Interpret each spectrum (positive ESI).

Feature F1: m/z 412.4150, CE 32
55.0544=6 = C4H7+,
57.0700=8 = C4H9+,
69.0698=31 = C5H9+,
71.0855=5 = C5H11+,
81.0697=6 = C6H9+,
83.0853=17 = C6H11+,
85.1007=3,
95.0492=3,
95.0854=12 = C7H11+,
97.1010=15 = C7H13+,
109.1011=19 = C8H13+,
111.1166=13 = C8H15+,
123.1168=11,
125.1321=5 = C9H17+,
127.1115=3,
137.1319=7 = C10H17+,
149.1323=4,
151.1480=8 = C11H19+,
165.1629=4,
191.1790=3,
395.3877=100 = C26H51O2+ (NH3 lost),
396.3911=3
-> C26H54NO2+; most likely C26H50O2 as [M+NH4]+. No structure assigned. Observed at 6.9 min.

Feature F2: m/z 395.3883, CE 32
55.0543=11 = C4H7+,
57.0700=12 = C4H9+,
67.0542=6 = C5H7+,
69.0698=60 = C5H9+,
71.0854=9 = C5H11+,
81.0697=13 = C6H9+,
83.0854=31 = C6H11+,
85.1011=5 = C6H13+,
95.0854=25 = C7H11+,
97.1010=28 = C7H13+,
109.1010=43 = C8H13+,
111.1166=24 = C8H15+,
123.1166=25,
125.1321=9 = C9H17+,
127.1115=5 = C8H15O+,
137.1320=13 = C10H17+,
149.1324=6 = C11H17+,
151.1478=18 = C11H19+,
165.1633=7 = C12H21+,
191.1792=6 = C14H23+,
193.1948=5 = C14H25+,
395.3876=100 = C26H51O2+ (precursor)
-> Composition C26H51O2+; not identified further. Another ion of the same compound would help confirm this. Possibly an in-source product of F1. Observed at 6.9 min.

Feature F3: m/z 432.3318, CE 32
55.0544=18 = C4H7+,
57.0700=59 = C4H9+,
67.0542=21 = C5H7+,
69.0698=38 = C5H9+,
71.0854=53 = C5H11+,
81.0697=41 = C6H9+,
83.0854=31 = C6H11+,
85.1011=37 = C6H13+,
95.0854=60 = C7H11+,
97.0646=41 = C6H9O+,
99.0439=70 = C5H7O2+,
109.1010=40 = C8H13+,
111.0804=19 = C7H11O+,
113.0594=46 = C6H9O2+,
123.0800=28,
123.1166=28,
141.0542=24 = C7H9O3+,
159.0648=58 = C7H11O4+,
239.2360=33 = C16H31O+,
383.2791=53 = C22H39O5+ (CH7NO lost),
397.2939=100 = C23H41O5+ (H2O + NH3 lost),
415.3050=54 = C23H43O6+ (NH3 lost)
-> C23H46NO6+; most likely C23H42O6 as [M+NH4]+. No structure assigned. Observed at 6.9 min.

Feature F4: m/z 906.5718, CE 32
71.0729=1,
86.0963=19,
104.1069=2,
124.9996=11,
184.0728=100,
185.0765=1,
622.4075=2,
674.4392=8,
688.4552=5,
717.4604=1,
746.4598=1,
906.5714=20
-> Not annotated. Observed at 7.0 min.

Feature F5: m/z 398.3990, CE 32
55.0544=2,
57.0700=11,
60.0808=2,
67.0541=2 = C5H7+,
69.0698=7 = C5H9+,
71.0854=6 = C5H11+,
81.0698=3 = C6H9+,
83.0854=6 = C6H11+,
85.0280=2,
85.1011=4 = C6H13+,
95.0854=6 = C7H11+,
97.0647=2,
97.1011=4 = C7H13+,
109.1010=4 = C8H13+,
111.1166=2 = C8H15+,
123.1165=2,
137.1320=2 = C10H17+,
300.9881=2,
339.3253=100 = C22H43O2+ (C3H9N lost),
340.3285=3,
381.3738=13 = C25H49O2+ (NH3 lost),
398.3984=99 = C25H52NO2+ (precursor)
-> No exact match. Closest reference: Arachidoyl Ethanolamide, CCCCCCCCCCCCCCCCCCCC(=O)NCCO ([M+H]+ 356.3523), shifted by +42.0470 (+C3H6). Ion C25H52NO2+, neutral C25H51NO2. Treat the relationship as a lead only. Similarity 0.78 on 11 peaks. Observed at 6.8 min.

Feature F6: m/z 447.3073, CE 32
57.0700=7 = C4H9+,
69.0698=2,
71.0855=9 = C5H11+,
81.0694=1,
83.0849=2,
85.1011=9 = C6H13+,
95.0486=1,
95.0852=1,
99.1163=2,
109.1009=3 = C8H13+,
123.1164=1,
141.1636=1,
149.0231=6 = C8H5O3+,
161.0570=62 = C8H10NaO2+,
175.0726=16 = C9H12NaO2+,
177.0523=2,
247.0939=3 = C12H16NaO4+,
373.2720=3,
387.2868=15 = C23H40NaO3+ (C2H4O2 lost),
429.2965=15 = C25H42NaO4+ (H2O lost),
430.3044=6,
447.3073=100 = C25H44NaO5+ (precursor)
-> C25H44NaO5+; most likely C25H44O5 as [M+Na]+. No structure assigned. Another ion of the same compound would help confirm this. Observed at 7.0 min.

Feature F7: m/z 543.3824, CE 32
57.0700=7 = C4H9+,
67.0542=7 = C5H7+,
69.0698=14 = C5H9+,
72.0442=9 = C3H6NO+,
78.0371=7 = C2H8NS+,
81.0698=10 = C6H9+,
83.0854=10 = C6H11+,
95.0854=11 = C7H11+,
97.1012=6 = C7H13+,
102.0370=11 = C4H8NS+,
109.1009=14 = C8H13+,
121.1010=6,
123.0805=5,
123.1164=7,
131.0631=5 = C5H11N2S+,
132.0475=8 = C5H10NOS+,
149.0740=33 = C5H13N2OS+,
256.2629=6 = C16H34NO+,
294.2791=8 = C19H36NO+,
336.2895=25 = C21H38NO2+,
413.3188=100 = C23H45N2O2S+,
525.3702=38 = C29H53N2O4S+ (H2O lost)
-> C29H55N2O5S+; most likely C29H54N2O5S as [M+H]+. No structure assigned. Observed at 6.8 min.
Ranked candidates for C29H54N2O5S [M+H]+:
  CCCCCCCCC=CCCCCCCCC(=O)SCCNC(=O)CCNC(=O)C(O)C(C)(C)CO (in silico), p=0.11
  not listed, p=0.89

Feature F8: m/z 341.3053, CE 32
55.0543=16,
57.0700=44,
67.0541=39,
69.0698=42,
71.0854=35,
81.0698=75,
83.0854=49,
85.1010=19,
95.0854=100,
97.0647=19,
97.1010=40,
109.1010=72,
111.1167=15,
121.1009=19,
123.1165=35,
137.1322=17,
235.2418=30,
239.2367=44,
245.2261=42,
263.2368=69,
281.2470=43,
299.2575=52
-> No confident match or formula. Observed at 6.9 min.

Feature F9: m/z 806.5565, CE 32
60.0808=4,
71.0729=1,
86.0963=18 = C5H12N+,
104.1069=3,
124.9995=10 = C2H6O4P+,
184.0729=100 = C5H15NO4P+,
185.0762=1,
706.4648=2,
772.5494=1,
788.5376=1,
806.5560=15 = C42H81NO11P+ (precursor)
-> Composition C42H81NO11P+; not identified further. Likely class: Glycerophospholipids. Observed at 6.8 min.

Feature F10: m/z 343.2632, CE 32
67.0541=9 = C5H7+,
69.0697=5 = C5H9+,
79.0541=6 = C6H7+,
81.0698=11 = C6H9+,
87.0439=6 = C4H7O2+,
91.0541=8 = C7H7+,
93.0698=10 = C7H9+,
95.0854=10 = C7H11+,
105.0697=6 = C8H9+,
107.0853=8 = C8H11+,
109.1010=7 = C8H13+,
117.0695=6 = C9H9+,
119.0852=9 = C9H11+,
121.1010=9,
131.0852=11 = C10H11+,
133.1008=9 = C10H13+,
145.1009=9 = C11H13+,
159.1167=7 = C12H15+,
161.1320=6 = C12H17+,
173.1319=6 = C13H17+,
311.2365=11 = C22H31O+ (CH4O lost),
343.2627=100 = C23H35O2+ (precursor)
-> Composition C23H35O2+; not identified further. Likely class: Fatty Acyls. Observed at 6.9 min.

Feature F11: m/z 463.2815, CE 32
57.0699=4 = C4H9+,
67.0541=2 = C5H7+,
69.0698=10 = C5H9+,
71.0854=3 = C5H11+,
81.0698=4 = C6H9+,
83.0853=5 = C6H11+,
85.1010=2 = C6H13+,
95.0854=6 = C7H11+,
97.0645=2 = C6H9O+,
97.1010=5 = C7H13+,
107.0850=2 = C8H11+,
109.1009=9 = C8H13+,
111.1166=3 = C8H15+,
121.1007=3,
123.0801=2,
123.1164=7,
137.1322=2 = C10H17+,
151.1479=3 = C11H19+,
177.0307=15 = C8H10KO2+,
301.0014=2,
445.4088=3,
463.2815=100 = C25H44KO5+ (precursor)
-> C25H44KO5+; most likely C25H44O5 as [M+K]+. No structure assigned. Another ion of the same compound would help confirm this. Observed at 7.0 min.

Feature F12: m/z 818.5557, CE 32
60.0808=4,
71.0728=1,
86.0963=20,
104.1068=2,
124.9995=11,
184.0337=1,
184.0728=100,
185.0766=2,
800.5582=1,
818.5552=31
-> Not annotated. Observed at 6.8 min.

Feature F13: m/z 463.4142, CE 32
55.0543=5 = C4H7+,
57.0699=7 = C4H9+,
69.0698=24 = C5H9+,
71.0854=6 = C5H11+,
81.0698=10 = C6H9+,
83.0854=16 = C6H11+,
95.0854=18 = C7H11+,
97.1010=10 = C7H13+,
107.0855=6 = C8H11+,
109.1010=28 = C8H13+,
111.0439=5 = C6H7O2+,
111.1167=7 = C8H15+,
121.1008=6,
123.0801=7,
123.1165=16,
135.1163=5 = C10H15+,
137.0958=5 = C9H13O+,
137.1322=7 = C10H17+,
149.1325=5 = C11H17+,
151.1478=9 = C11H19+,
445.4062=13,
463.4142=100 = C30H55O3+ (precursor)
-> Tentative composition C30H55O3+. Observed at 6.8 min.

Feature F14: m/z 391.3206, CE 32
55.0180=2,
57.0700=2,
69.0335=3,
71.0855=2,
79.0541=6 = C6H7+,
91.0541=5 = C7H7+,
93.0698=3,
105.0697=3,
107.0854=13 = C8H11+,
109.0645=2,
115.0540=1,
117.0696=4 = C9H9+,
135.0801=100 = C9H11O+,
149.0231=11,
167.0334=2
-> Composition C25H43O3+; not identified further. Observed at 6.9 min.

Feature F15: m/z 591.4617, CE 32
57.0700=3,
67.0542=12 = C5H7+,
69.0698=7 = C5H9+,
71.0491=3,
71.0856=2,
81.0698=5 = C6H9+,
83.0854=3,
85.0648=3,
95.0490=6 = C6H7O+,
95.0855=5 = C7H11+,
107.0855=3,
109.1010=100 = C8H13+,
119.0852=4,
121.1012=2,
123.0802=2,
127.1115=16 = C8H15O+,
145.1009=5 = C11H13+,
161.0962=3,
173.0960=6 = C12H13O+,
299.2003=79 = C20H27O2+,
317.2109=6 = C20H29O3+,
573.4479=13 = C36H61O5+ (H2O lost)
-> Composition C36H63O6+; not identified further. Observed at 7.0 min.

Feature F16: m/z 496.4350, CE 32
55.0544=2,
57.0700=4 = C4H9+,
60.0808=9 = C3H10N+,
69.0698=5 = C5H9+,
71.0854=4 = C5H11+,
81.0699=2,
83.0854=5 = C6H11+,
85.0283=85 = C4H5O2+,
85.1011=2,
86.0963=2,
95.0853=3,
97.1010=4 = C7H13+,
104.1068=6 = C5H14NO+,
109.1011=4 = C8H13+,
111.1163=2,
123.1162=3,
135.0800=3,
144.1012=2,
184.0729=6,
437.3585=2,
461.4392=2,
496.4346=100 = C30H58NO4+ (precursor)
-> Lipid: CAR 23:1 (C30H57NO4, [M+H]+). Observed at 7.0 min.

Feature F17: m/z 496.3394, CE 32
57.0700=10 = C4H9+,
62.0601=25 = C2H8NO+,
69.0696=3,
71.0855=8 = C5H11+,
81.0699=3,
83.0853=3,
85.1011=5 = C6H13+,
95.0854=6 = C7H11+,
97.1013=3,
98.9840=3,
104.1069=4 = C5H14NO+,
109.1010=5 = C8H13+,
123.1161=2,
155.0103=4 = C3H8O5P+,
184.0729=6 = C5H15NO4P+,
216.0621=3,
324.3257=9 = C21H42NO+,
355.3202=100 = C22H43O3+,
356.3264=4,
435.2859=7 = C22H44O6P+ (C2H7NO lost),
478.3283=31 = C24H49NO6P+ (H2O lost),
496.3391=46 = C24H51NO7P+ (precursor)
-> Composition C24H51NO7P+; not identified further. Likely class: Glycerophospholipids. Observed at 6.8 min.

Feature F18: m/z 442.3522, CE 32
57.0700=7 = C4H9+,
67.0542=4 = C5H7+,
69.0698=3,
71.0854=7 = C5H11+,
79.0541=6 = C6H7+,
81.0698=28 = C6H9+,
83.0491=3,
83.0854=4 = C6H11+,
85.1010=3,
91.0541=3,
95.0490=100 = C6H7O+,
95.0853=8 = C7H11+,
97.1013=3,
107.0854=2,
109.0646=57 = C7H9O+,
109.1013=3,
123.0802=4,
135.0800=23 = C9H11O+,
151.0751=36 = C9H11O2+,
169.0856=5 = C9H13O3+,
300.9796=3,
325.2738=3
-> C25H48NO5+; most likely C25H44O5 as [M+NH4]+. No structure assigned. Observed at 7.0 min.

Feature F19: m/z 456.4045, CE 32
57.0336=2,
57.0700=3,
60.0808=10 = C3H10N+,
69.0697=1,
71.0854=2,
81.0697=1,
83.0854=1,
85.0283=93 = C4H5O2+,
85.1009=1,
95.0855=2,
97.1011=1,
109.1008=2,
144.1017=2,
397.3310=4 = C24H45O4+ (C3H9N lost),
401.2235=2,
456.4037=100 = C27H54NO4+ (precursor)
-> Lipid: CAR 20:0 (C27H53NO4, [M+H]+). Observed at 6.8 min.

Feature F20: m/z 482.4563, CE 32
55.0544=7 = C4H7+,
57.0700=12 = C4H9+,
69.0698=31 = C5H9+,
71.0855=9 = C5H11+,
81.0698=13 = C6H9+,
83.0854=21 = C6H11+,
85.0283=20 = C4H5O2+,
95.0854=25 = C7H11+,
97.1011=16 = C7H13+,
109.1010=38 = C8H13+,
111.0803=8 = C7H11O+,
111.1166=12 = C8H15+,
121.1010=8,
123.1165=21,
137.0958=7 = C9H13O+,
137.1322=11 = C10H17+,
151.1479=16 = C11H19+,
341.3046=19 = C21H41O3+,
429.4079=7 = C30H53O+ (2 H2O + NH3 lost),
447.4196=43 = C30H55O2+ (H2O + NH3 lost),
464.3105=6,
465.4293=100 = C30H57O3+ (NH3 lost)
-> Composition C30H60NO3+; not identified further. Observed at 6.9 min.

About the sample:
Source: Mus musculus
MS platform: Thermo Q Exactive HF hybrid Orbitrap
Run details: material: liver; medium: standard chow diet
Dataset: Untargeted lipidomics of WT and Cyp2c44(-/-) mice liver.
